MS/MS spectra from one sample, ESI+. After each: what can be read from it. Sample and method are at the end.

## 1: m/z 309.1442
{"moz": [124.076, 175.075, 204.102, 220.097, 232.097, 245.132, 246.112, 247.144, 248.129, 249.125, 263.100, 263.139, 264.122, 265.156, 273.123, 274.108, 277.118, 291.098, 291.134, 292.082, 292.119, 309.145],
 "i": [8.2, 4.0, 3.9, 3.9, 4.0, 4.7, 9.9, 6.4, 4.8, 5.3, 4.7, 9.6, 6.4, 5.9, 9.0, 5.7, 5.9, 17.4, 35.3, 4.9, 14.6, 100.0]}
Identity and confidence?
Ion formula C15H21N2O5+; adduct and structure open. Elutes at 164 s.
Peak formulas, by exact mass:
  m/z 309.145 C15H21N2O5+ precursor
  m/z 292.119 C15H18NO5+
  m/z 291.134 C15H19N2O4+
  m/z 277.118 C14H17N2O4+
  m/z 274.108 C15H16NO4+
  m/z 265.156 C14H21N2O3+
  m/z 249.125 C13H17N2O3+
  m/z 248.129 C14H18NO3+
  m/z 247.144 C14H19N2O2+
  m/z 232.097 C13H14NO3+
  m/z 220.097 C12H14NO3+
  m/z 204.102 C12H14NO2+
  m/z 124.076 C7H10NO+

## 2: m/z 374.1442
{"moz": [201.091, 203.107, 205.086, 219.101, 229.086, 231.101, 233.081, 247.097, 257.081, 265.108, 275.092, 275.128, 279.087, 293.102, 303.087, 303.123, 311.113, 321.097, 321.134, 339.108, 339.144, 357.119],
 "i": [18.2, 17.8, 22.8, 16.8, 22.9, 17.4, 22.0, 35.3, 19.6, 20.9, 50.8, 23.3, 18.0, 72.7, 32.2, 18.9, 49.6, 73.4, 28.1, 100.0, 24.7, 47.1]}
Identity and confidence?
C16H24NO9+; most likely C16H20O9 as [M+NH4]+. No structure assigned. Elutes at 166 s.
Peak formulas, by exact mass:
  m/z 357.119 C16H21O9+
  m/z 339.108 C16H19O8+
  m/z 321.097 C16H17O7+
  m/z 311.113 C15H19O7+
  m/z 303.087 C16H15O6+
  m/z 293.102 C15H17O6+
  m/z 279.087 C14H15O6+
  m/z 275.092 C15H15O5+
  m/z 265.108 C14H17O5+
  m/z 247.097 C14H15O4+
  m/z 229.086 C14H13O3+
  m/z 205.086 C12H13O3+
  m/z 203.107 C13H15O2+
  m/z 201.091 C13H13O2+

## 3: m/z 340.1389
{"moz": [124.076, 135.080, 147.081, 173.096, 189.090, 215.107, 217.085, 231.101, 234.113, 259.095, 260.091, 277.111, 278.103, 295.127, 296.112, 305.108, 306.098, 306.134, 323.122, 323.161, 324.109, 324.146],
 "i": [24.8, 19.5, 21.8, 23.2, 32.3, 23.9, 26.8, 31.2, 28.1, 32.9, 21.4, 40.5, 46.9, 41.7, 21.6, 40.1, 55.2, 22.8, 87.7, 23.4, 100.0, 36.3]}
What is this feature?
Ion formula C16H22NO7+; adduct and structure open. Elutes at 164 s.
Peak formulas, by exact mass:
  m/z 324.109 C15H18NO7+
  m/z 306.098 C15H16NO6+
  m/z 278.103 C14H16NO5+
  m/z 234.113 C13H16NO3+
  m/z 215.107 C14H15O2+
  m/z 173.096 C12H13O+
  m/z 147.081 C10H11O+
  m/z 135.080 C9H11O+

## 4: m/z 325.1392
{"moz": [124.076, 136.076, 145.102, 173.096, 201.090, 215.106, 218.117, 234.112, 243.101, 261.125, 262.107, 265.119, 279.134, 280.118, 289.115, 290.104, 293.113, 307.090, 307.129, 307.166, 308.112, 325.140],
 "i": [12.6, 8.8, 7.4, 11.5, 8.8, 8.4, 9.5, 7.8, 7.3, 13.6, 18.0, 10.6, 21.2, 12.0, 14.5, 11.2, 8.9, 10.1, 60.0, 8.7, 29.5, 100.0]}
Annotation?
Ion formula C15H21N2O6+; adduct and structure open. Elutes at 171 s.
Peak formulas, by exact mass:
  m/z 325.140 C15H21N2O6+ precursor
  m/z 307.129 C15H19N2O5+
  m/z 290.104 C15H16NO5+
  m/z 280.118 C14H18NO5+
  m/z 279.134 C14H19N2O4+
  m/z 265.119 C13H17N2O4+
  m/z 261.125 C14H17N2O3+
  m/z 173.096 C12H13O+
  m/z 145.102 C11H13+
  m/z 136.076 C8H10NO+
  m/z 124.076 C7H10NO+

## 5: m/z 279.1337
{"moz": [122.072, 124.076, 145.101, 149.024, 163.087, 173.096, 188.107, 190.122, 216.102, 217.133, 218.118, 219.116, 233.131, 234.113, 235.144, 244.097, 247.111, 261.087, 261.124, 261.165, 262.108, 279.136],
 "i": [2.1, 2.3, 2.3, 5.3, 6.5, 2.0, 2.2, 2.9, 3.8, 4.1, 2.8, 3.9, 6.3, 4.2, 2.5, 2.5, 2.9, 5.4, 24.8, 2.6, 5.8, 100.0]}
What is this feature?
Ion formula C14H19N2O4+; adduct and structure open. Elutes at 162 s.
Peak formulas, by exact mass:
  m/z 279.136 C14H19N2O4+ precursor
  m/z 262.108 C14H16NO4+
  m/z 261.124 C14H17N2O3+
  m/z 244.097 C14H14NO3+
  m/z 235.144 C13H19N2O2+
  m/z 234.113 C13H16NO3+
  m/z 218.118 C13H16NO2+
  m/z 216.102 C13H14NO2+
  m/z 190.122 C12H16NO+
  m/z 188.107 C12H14NO+
  m/z 173.096 C12H13O+
  m/z 163.087 C9H11N2O+
  m/z 149.024 C8H5O3+
  m/z 145.101 C11H13+
  m/z 124.076 C7H10NO+

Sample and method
Source given for the study: environmental samples
Mass spectrometer: Q Exactive
Preparation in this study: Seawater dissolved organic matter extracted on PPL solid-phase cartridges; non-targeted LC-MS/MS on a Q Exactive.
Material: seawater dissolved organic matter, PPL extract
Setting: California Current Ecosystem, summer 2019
Extract: PPL solid-phase extraction
Data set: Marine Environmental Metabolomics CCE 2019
